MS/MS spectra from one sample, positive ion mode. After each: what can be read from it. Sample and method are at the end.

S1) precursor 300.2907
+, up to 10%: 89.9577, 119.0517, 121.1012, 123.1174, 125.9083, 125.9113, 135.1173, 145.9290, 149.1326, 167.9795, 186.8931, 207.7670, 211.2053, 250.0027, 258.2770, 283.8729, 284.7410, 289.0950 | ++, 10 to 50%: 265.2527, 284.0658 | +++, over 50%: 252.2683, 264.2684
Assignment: Likely formula C18H37NO2 ([M+H]+, ion C18H38NO2+). It comes off at 20.6 min.
Assigned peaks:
  121.1012 C9H13+
  123.1174 C9H15+
  135.1173 C10H15+
  149.1326 C11H17+
  211.2053 C14H27O+
  252.2683 C17H34N+
  264.2684 C18H34N+
  265.2527 C18H33O+

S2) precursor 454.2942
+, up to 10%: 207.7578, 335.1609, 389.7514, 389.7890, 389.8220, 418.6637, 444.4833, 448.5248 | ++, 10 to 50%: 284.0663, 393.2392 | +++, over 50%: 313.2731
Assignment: LPE 16:0, C21H44NO7P, [M+H]+; lysophosphatidylethanolamine by its class-specific fragments. It comes off at 23.2 min.
Assigned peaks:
  313.2731 C19H37O3+
  393.2392 C19H38O6P+

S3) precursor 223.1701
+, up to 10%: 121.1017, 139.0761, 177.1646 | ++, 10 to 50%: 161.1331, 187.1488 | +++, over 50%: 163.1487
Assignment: Likely formula C14H22O2 ([M+H]+, ion C14H23O2+). It comes off at 14.6 min.
Candidates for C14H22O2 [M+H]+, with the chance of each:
  CC12CCC3CCCCC3(C)C1CC(=O)O2 (0.09)
  2,6,6-trimethyl-8-oxatricyclo[5.4.1.01,5]dodecan-9-one, CC1CCC2C(C)(C)C3CC12CCC(=O)O3 (0.07)
  other (0.84)
Assigned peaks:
  161.1331 C12H17+
  163.1487 C12H19+
  177.1646 C13H21+
  187.1488 C14H19+

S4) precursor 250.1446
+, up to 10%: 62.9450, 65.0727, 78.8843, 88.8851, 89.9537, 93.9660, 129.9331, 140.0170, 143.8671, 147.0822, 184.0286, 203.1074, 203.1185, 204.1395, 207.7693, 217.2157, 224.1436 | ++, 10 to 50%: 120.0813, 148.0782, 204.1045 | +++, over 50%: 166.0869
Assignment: Composition C14H20NO3+; not identified further. Class: Carboxylic acids and derivatives. It comes off at 12.7 min.
Assigned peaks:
  120.0813 C8H10N+
  166.0869 C9H12NO2+
  203.1074 C13H15O2+
  204.1395 C13H18NO+

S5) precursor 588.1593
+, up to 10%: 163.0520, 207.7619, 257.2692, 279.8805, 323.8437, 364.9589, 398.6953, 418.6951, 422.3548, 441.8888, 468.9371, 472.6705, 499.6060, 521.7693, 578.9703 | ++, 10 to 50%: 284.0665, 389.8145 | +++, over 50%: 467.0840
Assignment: No confident match or formula. It comes off at 21.5 min.

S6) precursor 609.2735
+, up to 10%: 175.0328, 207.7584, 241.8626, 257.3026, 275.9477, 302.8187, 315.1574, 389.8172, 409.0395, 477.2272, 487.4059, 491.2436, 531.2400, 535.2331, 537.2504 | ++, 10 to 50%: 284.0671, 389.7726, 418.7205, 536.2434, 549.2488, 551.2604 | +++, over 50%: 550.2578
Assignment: Composition C35H37N4O6+; not identified further. Class: Tetrapyrroles and derivatives. It comes off at 21.7 min.
Assigned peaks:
  284.0671 C14H10N3O4+
  477.2272 C29H33O6+
  531.2400 C33H31N4O3+
  535.2331 C32H31N4O4+
  536.2434 C34H34NO5+
  537.2504 C32H33N4O4+
  549.2488 C33H33N4O4+

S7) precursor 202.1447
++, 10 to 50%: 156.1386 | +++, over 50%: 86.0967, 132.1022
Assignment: Likely formula C10H19NO3 ([M+H]+, ion C10H20NO3+). Class: Carboxylic acids and derivatives. It comes off at 10.2 min.
Assigned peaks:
  86.0967 C5H12N+
  132.1022 C6H14NO2+
  156.1386 C9H18NO+

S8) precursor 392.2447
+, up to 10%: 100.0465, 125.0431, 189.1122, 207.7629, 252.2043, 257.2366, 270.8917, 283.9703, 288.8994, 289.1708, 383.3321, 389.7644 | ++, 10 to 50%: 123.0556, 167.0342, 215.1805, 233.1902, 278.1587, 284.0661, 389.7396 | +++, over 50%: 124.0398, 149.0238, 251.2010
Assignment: Composition C22H34NO5+; not identified further. It comes off at 12.0 min.
Assigned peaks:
  124.0398 C6H6NO2+
  149.0238 C8H5O3+
  167.0342 C8H7O4+
  189.1122 C9H17O4+
  215.1805 C16H23+
  233.1902 C16H25O+
  251.2010 C16H27O2+

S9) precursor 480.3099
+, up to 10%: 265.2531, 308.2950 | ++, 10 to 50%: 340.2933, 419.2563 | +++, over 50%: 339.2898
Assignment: Level 3: LPE 18:1 | C23H46NO7P | [M+H]+. It comes off at 23.9 min.
Assigned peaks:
  265.2531 C18H33O+
  308.2950 C20H38NO+
  339.2898 C21H39O3+
  419.2563 C21H40O6P+

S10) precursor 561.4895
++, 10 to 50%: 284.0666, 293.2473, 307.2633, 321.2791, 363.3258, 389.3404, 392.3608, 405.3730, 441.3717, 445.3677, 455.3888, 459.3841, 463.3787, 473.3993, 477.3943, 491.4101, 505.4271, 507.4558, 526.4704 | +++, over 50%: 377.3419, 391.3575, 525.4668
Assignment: Composition C36H65O4+; not identified further. Class: Fatty Acyls. It comes off at 23.8 min.
Assigned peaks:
  293.2473 C19H33O2+
  307.2633 C20H35O2+
  321.2791 C21H37O2+
  363.3258 C24H43O2+
  377.3419 C25H45O2+
  391.3575 C26H47O2+
  405.3730 C27H49O2+
  445.3677 C29H49O3+
  459.3841 C30H51O3+
  463.3787 C29H51O4+
  473.3993 C31H53O3+
  477.3943 C30H53O4+
  491.4101 C31H55O4+
  505.4271 C32H57O4+
  507.4558 C36H59O+
  525.4668 C36H61O2+

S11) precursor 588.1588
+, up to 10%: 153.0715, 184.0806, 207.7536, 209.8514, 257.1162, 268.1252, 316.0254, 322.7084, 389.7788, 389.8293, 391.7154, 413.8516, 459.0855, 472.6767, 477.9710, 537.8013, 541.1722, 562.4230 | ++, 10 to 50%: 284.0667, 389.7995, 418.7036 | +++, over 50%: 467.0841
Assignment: No confident match or formula. It comes off at 21.5 min.

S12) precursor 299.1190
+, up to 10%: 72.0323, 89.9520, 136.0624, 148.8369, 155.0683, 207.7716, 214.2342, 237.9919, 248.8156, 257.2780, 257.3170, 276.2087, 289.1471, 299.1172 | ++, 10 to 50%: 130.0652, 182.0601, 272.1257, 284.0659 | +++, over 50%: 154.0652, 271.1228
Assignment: Composition C20H15N2O+; not identified further. It comes off at 11.6 min.
Assigned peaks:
  130.0652 C9H8N+
  154.0652 C11H8N+
  182.0601 C12H8NO+
  271.1228 C19H15N2+
  299.1172 precursor

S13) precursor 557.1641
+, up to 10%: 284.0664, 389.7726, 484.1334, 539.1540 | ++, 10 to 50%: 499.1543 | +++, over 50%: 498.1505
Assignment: Formula only (level 4): ion C25H24ClF2N8O3+; adduct uncertain. It comes off at 17.5 min.
Assigned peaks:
  539.1540 C25H22ClF2N8O2+

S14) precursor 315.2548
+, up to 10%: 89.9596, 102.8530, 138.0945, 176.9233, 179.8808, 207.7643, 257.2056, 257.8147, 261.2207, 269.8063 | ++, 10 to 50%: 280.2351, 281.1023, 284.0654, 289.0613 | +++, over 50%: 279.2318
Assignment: Likely formula C18H34O4 ([M+H]+, ion C18H35O4+). It comes off at 19.9 min.
Assigned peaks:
  279.2318 C18H31O2+

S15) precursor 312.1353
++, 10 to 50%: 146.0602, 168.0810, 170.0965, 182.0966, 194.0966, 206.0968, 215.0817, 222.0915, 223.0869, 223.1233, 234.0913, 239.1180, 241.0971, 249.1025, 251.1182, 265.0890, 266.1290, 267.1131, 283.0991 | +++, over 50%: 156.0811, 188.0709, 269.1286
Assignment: Likely formula C17H17N3O3 ([M+H]+, ion C17H18N3O3+). It comes off at 11.3 min.
Assigned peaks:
  146.0602 C9H8NO+
  156.0811 C11H10N+
  168.0810 C12H10N+
  170.0965 C12H12N+
  182.0966 C13H12N+
  188.0709 C11H10NO2+
  194.0966 C14H12N+
  206.0968 C15H12N+
  215.0817 C12H11N2O2+
  222.0915 C15H12NO+
  223.0869 C14H11N2O+
  223.1233 C15H15N2+
  234.0913 C16H12NO+
  239.1180 C15H15N2O+
  241.0971 C14H13N2O2+
  249.1025 C16H13N2O+
  251.1182 C16H15N2O+
  266.1290 C16H16N3O+
  267.1131 C16H15N2O2+
  269.1286 C16H17N2O2+

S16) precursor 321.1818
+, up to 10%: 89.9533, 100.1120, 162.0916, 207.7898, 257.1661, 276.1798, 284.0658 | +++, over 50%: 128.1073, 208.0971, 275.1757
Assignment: Likely formula C17H24N2O4 ([M+H]+, ion C17H25N2O4+). Class: Carboxylic acids and derivatives. It comes off at 8.8 min.
Assigned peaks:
  128.1073 C7H14NO+
  208.0971 C11H14NO3+
  275.1757 C16H23N2O2+

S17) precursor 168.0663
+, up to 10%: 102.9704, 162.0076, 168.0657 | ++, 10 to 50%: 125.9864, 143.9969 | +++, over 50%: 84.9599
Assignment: Unassigned. It comes off at 10.8 min.

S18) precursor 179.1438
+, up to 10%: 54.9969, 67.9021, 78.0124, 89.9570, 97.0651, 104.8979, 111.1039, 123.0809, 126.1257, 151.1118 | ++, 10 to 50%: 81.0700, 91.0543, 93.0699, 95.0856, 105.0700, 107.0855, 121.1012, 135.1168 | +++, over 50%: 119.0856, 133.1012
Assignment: Composition C12H19O+; not identified further. It comes off at 20.4 min.
Assigned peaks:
  81.0700 C6H9+
  91.0543 C7H7+
  93.0699 C7H9+
  95.0856 C7H11+
  97.0651 C6H9O+
  105.0700 C8H9+
  107.0855 C8H11+
  119.0856 C9H11+
  121.1012 C9H13+
  123.0809 C8H11O+
  133.1012 C10H13+
  135.1168 C10H15+
  151.1118 C10H15O+

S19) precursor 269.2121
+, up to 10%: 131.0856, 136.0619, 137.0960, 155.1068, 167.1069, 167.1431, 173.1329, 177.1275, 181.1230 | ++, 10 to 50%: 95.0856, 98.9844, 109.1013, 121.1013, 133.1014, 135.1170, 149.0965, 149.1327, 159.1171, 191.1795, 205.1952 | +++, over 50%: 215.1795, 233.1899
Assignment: Composition C16H29O3+; not identified further. It comes off at 22.0 min.
Assigned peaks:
  95.0856 C7H11+
  109.1013 C8H13+
  121.1013 C9H13+
  131.0856 C10H11+
  133.1014 C10H13+
  135.1170 C10H15+
  137.0960 C9H13O+
  149.1327 C11H17+
  155.1068 C9H15O2+
  167.1069 C10H15O2+
  167.1431 C11H19O+
  173.1329 C13H17+
  181.1230 C11H17O2+
  191.1795 C14H23+
  205.1952 C15H25+
  215.1795 C16H23+
  233.1899 C16H25O+

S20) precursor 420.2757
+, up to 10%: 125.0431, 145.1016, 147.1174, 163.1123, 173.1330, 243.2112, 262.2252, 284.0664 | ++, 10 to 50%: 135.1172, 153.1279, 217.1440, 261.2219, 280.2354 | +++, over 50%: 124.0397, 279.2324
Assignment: Likely formula C24H37NO5 ([M+H]+, ion C24H38NO5+). It comes off at 14.2 min.
Assigned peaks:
  124.0397 C6H6NO2+
  135.1172 C10H15+
  153.1279 C10H17O+
  173.1330 C13H17+
  217.1440 C11H21O4+
  243.2112 C18H27+
  261.2219 C18H29O+
  279.2324 C18H31O2+

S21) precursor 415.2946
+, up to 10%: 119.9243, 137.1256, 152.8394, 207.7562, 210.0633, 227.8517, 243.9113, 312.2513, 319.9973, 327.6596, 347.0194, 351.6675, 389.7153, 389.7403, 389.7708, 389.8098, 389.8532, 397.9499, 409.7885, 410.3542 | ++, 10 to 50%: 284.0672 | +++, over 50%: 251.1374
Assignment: Not annotated. It comes off at 19.3 min.

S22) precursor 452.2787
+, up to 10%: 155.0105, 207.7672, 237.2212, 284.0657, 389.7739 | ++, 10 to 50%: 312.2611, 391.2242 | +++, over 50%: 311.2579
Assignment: Fragments are those of a lysophosphatidylethanolamine. Mass fits LPE 16:1, C21H42NO7P, as [M+H]+. It comes off at 20.8 min.
Assigned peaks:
  237.2212 C16H29O+
  311.2579 C19H35O3+
  391.2242 C19H36O6P+

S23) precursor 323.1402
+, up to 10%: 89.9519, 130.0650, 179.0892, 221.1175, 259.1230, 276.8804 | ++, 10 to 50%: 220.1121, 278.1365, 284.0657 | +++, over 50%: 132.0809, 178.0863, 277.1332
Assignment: Likely formula C19H18N2O3 ([M+H]+, ion C19H19N2O3+). Class: Carboxylic acids and derivatives. It comes off at 9.8 min.
Assigned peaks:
  130.0650 C9H8N+
  132.0809 C9H10N+
  178.0863 C10H12NO2+
  220.1121 C16H14N+
  259.1230 C18H15N2+
  277.1332 C18H17N2O+

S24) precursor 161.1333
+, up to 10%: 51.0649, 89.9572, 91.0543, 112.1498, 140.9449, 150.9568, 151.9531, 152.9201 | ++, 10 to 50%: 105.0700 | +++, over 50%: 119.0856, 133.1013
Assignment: Composition C12H17+; not identified further. It comes off at 20.5 min.
Assigned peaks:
  91.0543 C7H7+
  105.0700 C8H9+
  119.0856 C9H11+
  133.1013 C10H13+

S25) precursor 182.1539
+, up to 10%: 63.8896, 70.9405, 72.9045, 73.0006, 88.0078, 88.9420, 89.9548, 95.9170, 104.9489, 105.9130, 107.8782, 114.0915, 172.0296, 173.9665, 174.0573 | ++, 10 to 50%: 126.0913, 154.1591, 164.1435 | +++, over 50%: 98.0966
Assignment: Composition C11H20NO+; not identified further. Possibly formed in the source. It comes off at 10.5 min.
Assigned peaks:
  98.0966 C6H12N+
  114.0915 C6H12NO+
  126.0913 C7H12NO+
  154.1591 C10H20N+
  164.1435 C11H18N+

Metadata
Species named by the depositors: Actinobacteria
Data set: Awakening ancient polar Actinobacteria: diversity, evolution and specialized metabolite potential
